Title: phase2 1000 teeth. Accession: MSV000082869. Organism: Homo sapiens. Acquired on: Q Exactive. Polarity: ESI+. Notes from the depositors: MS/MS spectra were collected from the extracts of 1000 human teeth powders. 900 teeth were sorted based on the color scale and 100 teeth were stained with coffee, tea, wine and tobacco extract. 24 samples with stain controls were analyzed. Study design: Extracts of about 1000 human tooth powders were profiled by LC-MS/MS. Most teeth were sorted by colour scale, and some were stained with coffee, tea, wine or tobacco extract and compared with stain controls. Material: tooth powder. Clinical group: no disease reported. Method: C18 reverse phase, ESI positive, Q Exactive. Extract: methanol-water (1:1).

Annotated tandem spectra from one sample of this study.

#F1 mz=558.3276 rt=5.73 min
picco 185.1173: 100 <C10H17O3+>;
picco 253.1435: 38 <C14H21O4+>;
picco 99.0805: 22 <C6H11O+>;
picco 523.2900: 21 <C28H43O9+ loss of H2O + NH3>;
picco 455.2648: 20 <C24H39O8+>;
picco 81.0701: 19 <C6H9+>;
picco 89.0598: 17 <C4H9O2+>;
picco 113.0597: 17 <C6H9O2+>;
picco 133.0859: 10 <C6H13O3+>;
picco 183.1382: 9 <C11H19O2+>;
picco 271.1540: 8 <C14H23O5+>;
picco 87.0441: 7 <C4H7O2+>;
picco 369.2285: 5 <C20H33O6+>;
picco 169.1225: 4 <C10H17O2+>;
picco 385.2318: 4;
picco 85.1013: 3;
picco 339.1810: 3;
picco 79.0545: 3
What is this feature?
Ion C28H48NO10+, likely [M+NH4]+ of C28H44O10; structure open. Class: Carboxylic acids and derivatives.

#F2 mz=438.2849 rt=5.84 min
picco 177.1274: 100 <C12H17O+>;
picco 403.2480: 31 <C24H35O5+ loss of H2O + NH3>;
picco 207.1380: 29 <C13H19O2+>;
picco 205.1223: 19 <C13H17O2+>;
picco 161.1325: 18 <C12H17+>;
picco 189.1274: 17 <C13H17O+>;
picco 83.0857: 15 <C6H11+>;
picco 235.1329: 13 <C14H19O3+>;
picco 89.0598: 11;
picco 121.1012: 9 <C9H13+>;
picco 107.0855: 8 <C8H11+>;
picco 133.0859: 7;
picco 87.0442: 6 <C4H7O2+>;
picco 179.1430: 5 <C12H19O+>;
picco 239.1489: 5 <C10H23O6+>;
picco 163.0753: 4 <C10H11O2+>;
picco 147.0805: 4;
picco 169.1223: 4;
picco 421.3517: 3;
picco 99.0805: 3
Identity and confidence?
Ion C24H40NO6+, likely [M+NH4]+ of C24H36O6; structure open.

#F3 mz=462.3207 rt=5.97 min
picco 306.1699: 100 <C17H24NO4+>;
picco 276.1957: 54 <C17H26NO2+>;
picco 178.0864: 28 <C10H12NO2+>;
picco 260.1274: 20 <C15H18NO3+>;
picco 113.0601: 17 <C6H9O2+>;
picco 288.1589: 17 <C17H22NO3+>;
picco 285.2424: 15 <C17H33O3+>;
picco 95.0856: 9 <C7H11+>;
picco 150.0552: 6 <C8H8NO2+>;
picco 290.2114: 5 <C18H28NO2+>;
picco 242.1171: 5 <C15H16NO2+>;
picco 143.0707: 4 <C7H11O3+>;
picco 97.1013: 3;
picco 81.0701: 3;
picco 427.3049: 3;
picco 217.1069: 3;
picco 83.0861: 3;
picco 109.1010: 3
What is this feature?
Ion formula C27H44NO5+; adduct and structure open. Class: Benzene and substituted derivatives.

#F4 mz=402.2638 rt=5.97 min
picco 234.1487: 100 <C14H20NO2+>;
picco 152.0705: 62 <C8H10NO2+>;
picco 402.2637: 56 <C24H36NO4+ precursor>;
picco 222.1488: 50 <C13H20NO2+>;
picco 164.0704: 12 <C9H10NO2+>;
picco 134.0599: 8 <C8H8NO+>;
picco 135.1167: 6 <C10H15+>;
picco 153.1272: 6 <C10H17O+>;
picco 109.1011: 6 <C8H13+>;
picco 97.0647: 5 <C6H9O+>;
picco 108.0806: 5 <C7H10N+>;
picco 314.1743: 4 <C19H24NO3+ loss of C5H12O>;
picco 95.0854: 4;
picco 107.0854: 4
What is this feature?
Ion C24H36NO4+, likely [M+H]+ of C24H35NO4; structure open.

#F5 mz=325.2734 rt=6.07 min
picco 307.2629: 100 <C20H35O2+ loss of H2O>;
picco 95.0855: 92 <C7H11+>;
picco 81.0700: 81 <C6H9+>;
picco 109.1012: 61 <C8H13+>;
picco 123.1168: 36 <C9H15+>;
picco 121.1012: 33 <C9H13+>;
picco 83.0857: 31 <C6H11+>;
picco 135.1168: 28 <C10H15+>;
picco 107.0857: 23 <C8H11+>;
picco 93.0699: 22 <C7H9+>;
picco 153.1274: 19 <C10H17O+>;
picco 289.2522: 19 <C20H33O+ loss of 2 H2O>;
picco 137.1325: 18 <C10H17+>;
picco 97.1013: 16 <C7H13+>;
picco 279.2680: 14;
picco 149.1325: 14 <C11H17+>;
picco 79.0544: 12 <C6H7+>;
picco 97.0648: 11 <C6H9O+>;
picco 163.1481: 10 <C12H19+>;
picco 195.1383: 9 <C12H19O2+>;
picco 119.0855: 9 <C9H11+>;
picco 271.2411: 9
What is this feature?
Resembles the [M+H]+ spectrum of FA 20:3 (m/z 307.2632); the precursor differs by +H2O. (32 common, 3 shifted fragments) Ion formula C20H37O3+. Reads as water added: a hydrated form, or a less dehydrated ion of the same compound. The formula is firmer than the structure.

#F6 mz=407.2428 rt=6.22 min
picco 155.1067: 100 <C9H15O2+>;
picco 123.1168: 22 <C9H15+>;
picco 235.1329: 17 <C14H19O3+>;
picco 151.1118: 17 <C10H15O+>;
picco 407.2423: 13 <C23H35O6+ precursor>;
picco 109.1012: 7 <C8H13+>;
picco 81.0701: 5 <C6H9+>;
picco 109.0649: 4;
picco 83.0857: 3
Annotation?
Ion formula C23H35O6+; adduct and structure open.

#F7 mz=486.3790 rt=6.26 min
picco 189.1122: 100 <C9H17O4+>;
picco 97.1012: 24 <C7H13+>;
picco 125.0961: 22 <C8H13O+>;
picco 171.1015: 22 <C9H15O3+>;
picco 83.0857: 16 <C6H11+>;
picco 245.2263: 14 <C18H29+>;
picco 263.2368: 12 <C18H31O+>;
picco 95.0855: 12 <C7H11+>;
picco 81.0701: 9 <C6H9+>;
picco 107.0856: 7 <C8H11+>;
picco 109.1011: 7 <C8H13+>;
picco 133.1011: 7 <C10H13+>;
picco 111.1169: 6 <C8H15+>;
picco 147.1166: 6 <C11H15+>;
picco 161.1326: 5 <C12H17+>;
picco 135.1171: 5 <C10H15+>;
picco 121.1013: 5 <C9H13+>;
picco 93.0700: 5 <C7H9+>;
picco 175.1484: 4 <C13H19+>;
picco 119.0855: 4 <C9H11+>;
picco 149.1325: 4 <C11H17+>;
picco 123.1166: 4
Which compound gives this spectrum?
Ion C27H52NO6+, likely [M+NH4]+ of C27H48O6; structure open.

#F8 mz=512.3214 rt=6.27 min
picco 155.1067: 100 <C9H15O2+>;
picco 219.1013: 14 <C13H15O3+>;
picco 83.0858: 14 <C6H11+>;
picco 169.1224: 8 <C10H17O2+>;
picco 87.0441: 7 <C4H7O2+>;
picco 209.1170: 6 <C12H17O3+>;
picco 323.1840: 6 <C18H27O5+>;
picco 137.1325: 6 <C10H17+>;
picco 237.1125: 5 <C13H17O4+>;
picco 191.1062: 5 <C12H15O2+>;
picco 209.0812: 4;
picco 137.0957: 3
Which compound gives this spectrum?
Ion C27H46NO8+, likely [M+NH4]+ of C27H42O8; structure open. Class: Carboxylic acids and derivatives.

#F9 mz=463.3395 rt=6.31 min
picco 463.3388: 100 <C26H48NaO5+ precursor>;
picco 183.0994: 18 <C8H16NaO3+>;
picco 445.3285: 18 <C26H46NaO4+ loss of H2O>;
picco 303.2294: 3 <C18H32NaO2+>;
picco 95.0855: 3 <C7H11+>;
picco 81.0701: 2 <C6H9+>;
picco 109.1011: 2 <C8H13+>;
picco 319.2221: 2;
picco 375.2013: 1;
picco 123.1169: 1 <C9H15+>;
picco 427.3561: 1;
picco 149.1330: 1;
picco 155.1069: 1;
picco 105.0698: 1;
picco 83.0858: 1;
picco 121.1015: 1;
picco 119.0855: 1
What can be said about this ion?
Ion C26H48NaO5+, likely [M+Na]+ of C26H48O5; structure open.

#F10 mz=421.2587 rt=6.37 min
picco 123.1169: 100 <C9H15+>;
picco 151.1119: 74 <C10H15O+>;
picco 421.2587: 67 <C24H37O6+ precursor>;
picco 235.1331: 56 <C14H19O3+>;
picco 83.0857: 42 <C6H11+>;
picco 109.1013: 36 <C8H13+>;
picco 81.0701: 27 <C6H9+>;
picco 109.0649: 13 <C7H9O+>;
picco 133.1012: 13 <C10H13+>;
picco 107.0856: 10 <C8H11+>;
picco 87.0442: 9 <C4H7O2+>;
picco 253.1435: 8 <C14H21O4+>;
picco 95.0856: 8 <C7H11+>;
picco 325.1647: 8 <C17H25O6+ loss of C7H12>;
picco 207.1380: 7 <C13H19O2+>;
picco 123.0808: 7 <C8H11O+>;
picco 121.1013: 7 <C9H13+>;
picco 95.0492: 6 <C6H7O+>;
picco 153.0547: 6 <C8H9O3+>;
picco 101.0962: 6 <C6H13O+>;
picco 339.1803: 5 <C18H27O6+ loss of C6H10>;
picco 139.0392: 5 <C7H7O3+>
Annotation?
Ion formula C24H37O6+; adduct and structure open.

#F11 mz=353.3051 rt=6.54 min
picco 95.0856: 100 <C7H11+>;
picco 81.0701: 75 <C6H9+>;
picco 335.2942: 66 <C22H39O2+ loss of H2O>;
picco 109.1012: 64 <C8H13+>;
picco 123.1167: 42 <C9H15+>;
picco 83.0859: 36 <C6H11+>;
picco 121.1014: 35 <C9H13+>;
picco 107.0857: 29 <C8H11+>;
picco 97.1013: 28 <C7H13+>;
picco 135.1169: 27 <C10H15+>;
picco 137.1324: 25 <C10H17+>;
picco 149.1329: 24 <C11H17+>;
picco 163.1483: 18 <C12H19+>;
picco 317.2854: 18 <C22H37O+ loss of 2 H2O>;
picco 111.1169: 16 <C8H15+>;
picco 151.1482: 15 <C11H19+>;
picco 93.0700: 14 <C7H9+>;
picco 230.1397: 14;
picco 133.1014: 13 <C10H13+>;
picco 147.1172: 13 <C11H15+>;
picco 80.9478: 13;
picco 179.1796: 7
Best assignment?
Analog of FA 20:2; mass difference +44.0262, +C2H4O. 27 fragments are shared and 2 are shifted. Formula C22H40O3, [M+H]+. The formula is firmer than the structure.

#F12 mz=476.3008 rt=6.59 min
picco 155.1067: 100 <C9H15O2+>;
picco 388.2122: 91 <C22H30NO5+ loss of C5H12O>;
picco 406.2226: 45 <C22H32NO6+ loss of C5H10>;
picco 304.1904: 23 <C18H26NO3+>;
picco 476.3004: 21 <C27H42NO6+ precursor>;
picco 101.0598: 7 <C5H9O2+>;
picco 234.1125: 4 <C13H16NO3+>;
picco 87.0442: 4;
picco 234.1491: 4;
picco 169.1225: 4
What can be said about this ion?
Ion formula C27H42NO6+; adduct and structure open. Class: Benzene and substituted derivatives.
